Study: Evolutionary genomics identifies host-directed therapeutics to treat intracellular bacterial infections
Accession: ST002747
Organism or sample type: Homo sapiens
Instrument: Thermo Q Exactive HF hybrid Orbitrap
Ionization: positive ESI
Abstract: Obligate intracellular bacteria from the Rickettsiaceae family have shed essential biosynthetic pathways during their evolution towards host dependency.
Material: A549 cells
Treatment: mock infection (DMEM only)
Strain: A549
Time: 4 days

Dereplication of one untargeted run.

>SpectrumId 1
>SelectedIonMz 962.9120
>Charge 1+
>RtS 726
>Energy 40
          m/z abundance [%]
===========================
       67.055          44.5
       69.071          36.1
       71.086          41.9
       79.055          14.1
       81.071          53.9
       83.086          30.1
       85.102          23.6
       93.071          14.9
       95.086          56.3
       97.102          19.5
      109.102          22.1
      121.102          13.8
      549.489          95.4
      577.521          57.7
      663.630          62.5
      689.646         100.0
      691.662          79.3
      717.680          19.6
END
[M+NH4]+ of TG 58:1, C61H116O6 (rule-based lipid annotation).
Peak formulas, by exact mass: 67.055: C5H7+; 69.071: C5H9+; 71.086: C5H11+; 79.055: C6H7+; 81.071: C6H9+; 83.086: C6H11+; 85.102: C6H13+; 93.071: C7H9+; 95.086: C7H11+; 97.102: C7H13+; 109.102: C8H13+; 121.102: C9H13+; 577.521: C37H69O4+; 663.630: C43H83O4+; 691.662: C45H87O4+; 717.680: C47H89O4+

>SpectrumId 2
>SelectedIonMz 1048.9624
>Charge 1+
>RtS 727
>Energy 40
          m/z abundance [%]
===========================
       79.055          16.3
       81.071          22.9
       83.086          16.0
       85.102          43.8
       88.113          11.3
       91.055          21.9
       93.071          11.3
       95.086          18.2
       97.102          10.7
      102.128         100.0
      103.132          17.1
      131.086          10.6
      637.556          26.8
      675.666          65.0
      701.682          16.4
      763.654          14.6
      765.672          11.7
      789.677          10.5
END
Ion formula C69H126NO5+; adduct and structure open. Estimated probability 0.93.
Peak formulas, by exact mass: 79.055: C6H7+; 81.071: C6H9+; 83.086: C6H11+; 85.102: C6H13+; 91.055: C7H7+; 93.071: C7H9+; 95.086: C7H11+; 97.102: C7H13+; 131.086: C10H11+; 701.682: C47H89O3+; 763.654: C50H85NO4+•

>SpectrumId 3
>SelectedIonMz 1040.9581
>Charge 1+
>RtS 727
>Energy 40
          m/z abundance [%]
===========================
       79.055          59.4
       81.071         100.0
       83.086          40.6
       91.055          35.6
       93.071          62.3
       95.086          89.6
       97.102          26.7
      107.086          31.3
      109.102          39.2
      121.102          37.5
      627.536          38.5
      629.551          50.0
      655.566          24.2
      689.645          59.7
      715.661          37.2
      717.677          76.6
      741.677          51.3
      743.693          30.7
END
Tentative composition C67H126NO6+.
Peak formulas, by exact mass: 79.055: C6H7+; 81.071: C6H9+; 83.086: C6H11+; 91.055: C7H7+; 93.071: C7H9+; 95.086: C7H11+; 97.102: C7H13+; 107.086: C8H11+; 109.102: C8H13+; 121.102: C9H13+

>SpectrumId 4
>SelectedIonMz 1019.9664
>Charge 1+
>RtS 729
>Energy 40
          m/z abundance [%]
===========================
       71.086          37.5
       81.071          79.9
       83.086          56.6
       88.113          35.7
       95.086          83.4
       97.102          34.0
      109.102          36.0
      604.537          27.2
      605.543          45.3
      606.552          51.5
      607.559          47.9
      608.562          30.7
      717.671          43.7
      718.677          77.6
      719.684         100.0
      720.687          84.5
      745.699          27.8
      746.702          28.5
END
Ion formula C64H127N2O6+; adduct and structure open. Another ion of the same compound would help confirm this. Estimated probability 0.90.
Peak formulas, by exact mass: 71.086: C5H11+; 81.071: C6H9+; 83.086: C6H11+; 88.113: C5H14N+; 95.086: C7H11+; 97.102: C7H13+; 109.102: C8H13+; 605.543: C38H71NO4+•; 718.677: C46H88NO4+; 745.699: C48H91NO4+•

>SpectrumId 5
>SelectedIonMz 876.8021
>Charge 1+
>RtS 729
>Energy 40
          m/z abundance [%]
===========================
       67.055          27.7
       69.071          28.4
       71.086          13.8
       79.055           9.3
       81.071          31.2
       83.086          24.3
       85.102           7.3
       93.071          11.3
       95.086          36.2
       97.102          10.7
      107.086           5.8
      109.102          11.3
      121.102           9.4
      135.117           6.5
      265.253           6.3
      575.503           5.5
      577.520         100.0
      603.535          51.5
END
Level 3: TG 52:2 | C55H102O6 | [M+NH4]+.
Peak formulas, by exact mass: 67.055: C5H7+; 69.071: C5H9+; 71.086: C5H11+; 79.055: C6H7+; 81.071: C6H9+; 83.086: C6H11+; 85.102: C6H13+; 93.071: C7H9+; 95.086: C7H11+; 97.102: C7H13+; 107.086: C8H11+; 109.102: C8H13+; 121.102: C9H13+; 135.117: C10H15+

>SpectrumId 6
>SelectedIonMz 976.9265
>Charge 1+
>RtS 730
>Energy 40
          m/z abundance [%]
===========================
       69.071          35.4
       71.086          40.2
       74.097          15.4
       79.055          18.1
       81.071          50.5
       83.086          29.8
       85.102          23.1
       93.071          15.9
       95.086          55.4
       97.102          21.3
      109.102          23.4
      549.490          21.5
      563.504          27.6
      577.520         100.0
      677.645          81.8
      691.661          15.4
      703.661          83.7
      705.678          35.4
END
Ion formula C62H122NO6+; adduct and structure open. Class: Glycerolipids. Estimated probability 0.99.
Peak formulas, by exact mass: 69.071: C5H9+; 71.086: C5H11+; 79.055: C6H7+; 81.071: C6H9+; 83.086: C6H11+; 85.102: C6H13+; 93.071: C7H9+; 95.086: C7H11+; 97.102: C7H13+; 109.102: C8H13+; 549.490: C35H65O4+; 577.520: C37H69O4+; 705.678: C46H89O4+

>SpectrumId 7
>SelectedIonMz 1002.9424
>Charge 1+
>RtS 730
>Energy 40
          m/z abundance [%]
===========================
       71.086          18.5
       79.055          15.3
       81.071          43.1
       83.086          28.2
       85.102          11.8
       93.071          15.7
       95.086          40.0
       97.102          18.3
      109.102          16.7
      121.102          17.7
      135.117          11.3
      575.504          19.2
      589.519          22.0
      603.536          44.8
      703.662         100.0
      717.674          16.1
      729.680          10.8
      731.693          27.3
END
[M+NH4]+ of TG 61:2, C64H120O6 (rule-based lipid annotation).
Peak formulas, by exact mass: 71.086: C5H11+; 79.055: C6H7+; 81.071: C6H9+; 83.086: C6H11+; 85.102: C6H13+; 93.071: C7H9+; 95.086: C7H11+; 97.102: C7H13+; 109.102: C8H13+; 121.102: C9H13+; 135.117: C10H15+; 603.536: C39H71O4+; 703.662: C46H87O4+; 729.680: C48H89O4+

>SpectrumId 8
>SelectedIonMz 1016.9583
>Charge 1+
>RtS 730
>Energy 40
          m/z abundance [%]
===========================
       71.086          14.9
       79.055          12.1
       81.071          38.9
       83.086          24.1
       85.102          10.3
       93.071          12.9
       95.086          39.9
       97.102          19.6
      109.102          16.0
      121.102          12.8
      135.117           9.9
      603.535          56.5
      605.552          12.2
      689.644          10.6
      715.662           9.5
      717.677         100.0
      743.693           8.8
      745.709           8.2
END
Lipid: TG 62:2 (C65H122O6, [M+NH4]+).
Peak formulas, by exact mass: 71.086: C5H11+; 79.055: C6H7+; 81.071: C6H9+; 83.086: C6H11+; 85.102: C6H13+; 93.071: C7H9+; 95.086: C7H11+; 97.102: C7H13+; 109.102: C8H13+; 121.102: C9H13+; 135.117: C10H15+; 605.552: C39H73O4+; 715.662: C47H87O4+; 745.709: C49H93O4+

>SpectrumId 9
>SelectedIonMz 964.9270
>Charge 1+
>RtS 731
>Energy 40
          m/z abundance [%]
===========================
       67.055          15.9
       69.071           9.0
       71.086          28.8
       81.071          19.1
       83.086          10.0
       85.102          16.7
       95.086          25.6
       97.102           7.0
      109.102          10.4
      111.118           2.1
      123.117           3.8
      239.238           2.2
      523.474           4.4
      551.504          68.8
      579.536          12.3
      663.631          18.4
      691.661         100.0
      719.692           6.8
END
Level 3: TG 58:0 | C61H118O6 | [M+NH4]+.
Peak formulas, by exact mass: 67.055: C5H7+; 69.071: C5H9+; 71.086: C5H11+; 81.071: C6H9+; 83.086: C6H11+; 85.102: C6H13+; 95.086: C7H11+; 97.102: C7H13+; 109.102: C8H13+; 663.631: C43H83O4+

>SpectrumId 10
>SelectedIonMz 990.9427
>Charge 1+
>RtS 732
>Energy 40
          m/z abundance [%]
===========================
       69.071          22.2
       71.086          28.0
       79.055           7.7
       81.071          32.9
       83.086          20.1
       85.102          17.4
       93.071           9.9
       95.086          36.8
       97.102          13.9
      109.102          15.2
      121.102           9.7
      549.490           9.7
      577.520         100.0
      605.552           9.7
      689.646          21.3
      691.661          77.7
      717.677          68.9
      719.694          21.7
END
[M+NH4]+ of TG 60:1, C63H120O6 (rule-based lipid annotation).
Peak formulas, by exact mass: 69.071: C5H9+; 71.086: C5H11+; 79.055: C6H7+; 81.071: C6H9+; 83.086: C6H11+; 85.102: C6H13+; 93.071: C7H9+; 95.086: C7H11+; 97.102: C7H13+; 109.102: C8H13+; 121.102: C9H13+; 549.490: C35H65O4+; 605.552: C39H73O4+; 719.694: C47H91O4+

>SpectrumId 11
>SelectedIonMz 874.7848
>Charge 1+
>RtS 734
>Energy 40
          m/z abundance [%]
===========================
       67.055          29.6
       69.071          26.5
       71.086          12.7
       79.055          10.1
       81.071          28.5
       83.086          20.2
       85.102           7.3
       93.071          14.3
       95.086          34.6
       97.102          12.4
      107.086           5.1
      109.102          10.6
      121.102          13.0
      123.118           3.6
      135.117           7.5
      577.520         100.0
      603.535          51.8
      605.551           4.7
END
triacylglycerol; TG 52:3; C55H100O6; [M+NH4]+.
Peak formulas, by exact mass: 67.055: C5H7+; 69.071: C5H9+; 71.086: C5H11+; 79.055: C6H7+; 81.071: C6H9+; 83.086: C6H11+; 85.102: C6H13+; 93.071: C7H9+; 95.086: C7H11+; 97.102: C7H13+; 107.086: C8H11+; 109.102: C8H13+; 121.102: C9H13+; 135.117: C10H15+

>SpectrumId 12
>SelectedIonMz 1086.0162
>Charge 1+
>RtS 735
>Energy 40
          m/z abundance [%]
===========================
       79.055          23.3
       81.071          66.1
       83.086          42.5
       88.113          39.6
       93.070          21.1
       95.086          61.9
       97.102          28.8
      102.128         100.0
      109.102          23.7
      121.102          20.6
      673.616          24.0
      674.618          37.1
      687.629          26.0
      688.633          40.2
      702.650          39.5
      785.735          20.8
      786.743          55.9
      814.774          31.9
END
Ion formula C69H133N2O6+; adduct and structure open. Another ion of the same compound would help confirm this. Estimated probability 0.91.
Peak formulas, by exact mass: 79.055: C6H7+; 81.071: C6H9+; 83.086: C6H11+; 88.113: C5H14N+; 93.070: C7H9+; 95.086: C7H11+; 97.102: C7H13+; 102.128: C6H16N+; 109.102: C8H13+; 121.102: C9H13+; 673.616: C44H81O4+; 687.629: C40H83N2O6+

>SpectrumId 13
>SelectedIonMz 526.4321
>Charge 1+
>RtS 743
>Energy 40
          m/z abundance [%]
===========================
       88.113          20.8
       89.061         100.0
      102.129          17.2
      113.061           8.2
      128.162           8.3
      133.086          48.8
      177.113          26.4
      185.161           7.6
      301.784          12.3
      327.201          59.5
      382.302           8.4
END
Ion formula C27H60NO8+; adduct and structure open. Estimated probability 0.99.
Peak formulas, by exact mass: 113.061: C6H9O2+

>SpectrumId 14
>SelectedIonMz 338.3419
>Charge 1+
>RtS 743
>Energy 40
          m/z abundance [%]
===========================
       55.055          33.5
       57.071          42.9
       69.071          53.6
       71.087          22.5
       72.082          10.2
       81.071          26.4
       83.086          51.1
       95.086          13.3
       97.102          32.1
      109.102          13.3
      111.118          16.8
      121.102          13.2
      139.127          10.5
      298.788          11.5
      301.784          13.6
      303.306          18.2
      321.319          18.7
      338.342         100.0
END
Ion formula C22H44NO+; adduct and structure open. Estimated probability 1.00.
Peak formulas, by exact mass: 55.055: C4H7+; 57.071: C4H9+; 69.071: C5H9+; 71.087: C5H11+; 72.082: C4H10N+; 81.071: C6H9+; 83.086: C6H11+; 95.086: C7H11+; 97.102: C7H13+; 109.102: C8H13+; 111.118: C8H15+; 121.102: C9H13+; 303.306: C22H39+ (H2O + NH3 lost); 338.342: C22H44NO+ (precursor)

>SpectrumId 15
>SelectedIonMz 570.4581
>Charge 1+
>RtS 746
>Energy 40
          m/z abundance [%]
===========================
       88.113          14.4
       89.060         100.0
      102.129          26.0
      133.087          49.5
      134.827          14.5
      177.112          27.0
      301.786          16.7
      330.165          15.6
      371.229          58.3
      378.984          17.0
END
Ion formula C29H64NO9+; adduct and structure open. Estimated probability 0.97.
Peak formulas, by exact mass: 89.060: C4H9O2+; 133.087: C6H13O3+; 371.229: C16H35O9+

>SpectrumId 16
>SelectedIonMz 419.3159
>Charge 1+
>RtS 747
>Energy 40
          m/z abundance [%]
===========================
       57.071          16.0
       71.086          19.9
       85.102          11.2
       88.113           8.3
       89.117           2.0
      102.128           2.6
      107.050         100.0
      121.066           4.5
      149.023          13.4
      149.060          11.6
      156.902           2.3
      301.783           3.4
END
Ion C26H43O4+, likely [M+H]+ of C26H42O4; structure open. Estimated probability 0.96.
Peak formulas, by exact mass: 57.071: C4H9+; 71.086: C5H11+; 85.102: C6H13+; 107.050: C7H7O+; 121.066: C8H9O+; 149.023: C8H5O3+; 149.060: C9H9O2+

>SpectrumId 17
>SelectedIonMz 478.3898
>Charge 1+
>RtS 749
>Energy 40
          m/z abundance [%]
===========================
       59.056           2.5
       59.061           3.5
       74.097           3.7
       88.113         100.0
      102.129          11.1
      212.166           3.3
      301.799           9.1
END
Ion formula C29H52NO4+; adduct and structure open. Estimated probability 0.97.
Peak formulas, by exact mass: 88.113: C5H14N+; 102.129: C6H16N+

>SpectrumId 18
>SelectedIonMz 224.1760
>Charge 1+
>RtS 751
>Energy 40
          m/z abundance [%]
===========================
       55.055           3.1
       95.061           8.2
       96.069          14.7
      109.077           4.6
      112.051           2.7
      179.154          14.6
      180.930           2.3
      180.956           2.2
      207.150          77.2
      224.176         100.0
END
Ion formula C12H22N3O+; adduct and structure open. Estimated probability 0.96.
Peak formulas, by exact mass: 95.061: C5H7N2+; 109.077: C6H9N2+; 207.150: C12H19N2O+ (NH3 lost); 224.176: C12H22N3O+ (precursor)

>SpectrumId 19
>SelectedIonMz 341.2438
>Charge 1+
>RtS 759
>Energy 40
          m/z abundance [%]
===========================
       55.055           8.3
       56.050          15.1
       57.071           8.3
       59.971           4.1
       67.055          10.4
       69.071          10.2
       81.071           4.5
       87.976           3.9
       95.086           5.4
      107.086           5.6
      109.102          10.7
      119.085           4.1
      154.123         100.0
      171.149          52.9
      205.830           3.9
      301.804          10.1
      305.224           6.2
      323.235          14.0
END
Ion formula C18H33N2O4+; adduct and structure open. Estimated probability 0.95.
Peak formulas, by exact mass: 55.055: C4H7+; 56.050: C3H6N+; 57.071: C4H9+; 67.055: C5H7+; 69.071: C5H9+; 81.071: C6H9+; 95.086: C7H11+; 107.086: C8H11+; 109.102: C8H13+; 154.123: C9H16NO+; 171.149: C9H19N2O+; 305.224: C18H29N2O2+ (2 H2O lost); 323.235: C18H31N2O3+ (H2O lost)

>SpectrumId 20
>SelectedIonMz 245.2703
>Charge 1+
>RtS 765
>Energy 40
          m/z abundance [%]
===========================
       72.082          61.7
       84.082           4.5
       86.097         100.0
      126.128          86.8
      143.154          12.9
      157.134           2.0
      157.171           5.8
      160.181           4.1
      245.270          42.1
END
Ion C13H33N4+, likely [M+H]+ of C13H32N4; structure open. Class: Organonitrogen compounds. Estimated probability 0.97.
Candidates for C13H32N4 [M+H]+, with the chance of each: NCCCCCNCCCCNCCCCN (in silico) (0.09); CNCCCCNCCCCNCCCCN (in silico) (0.04); not listed (0.87)
Peak formulas, by exact mass: 72.082: C4H10N+; 84.082: C5H10N+; 86.097: C5H12N+; 126.128: C8H16N+; 143.154: C8H19N2+; 157.171: C9H21N2+ (C4H12N2 lost); 245.270: C13H33N4+ (precursor)
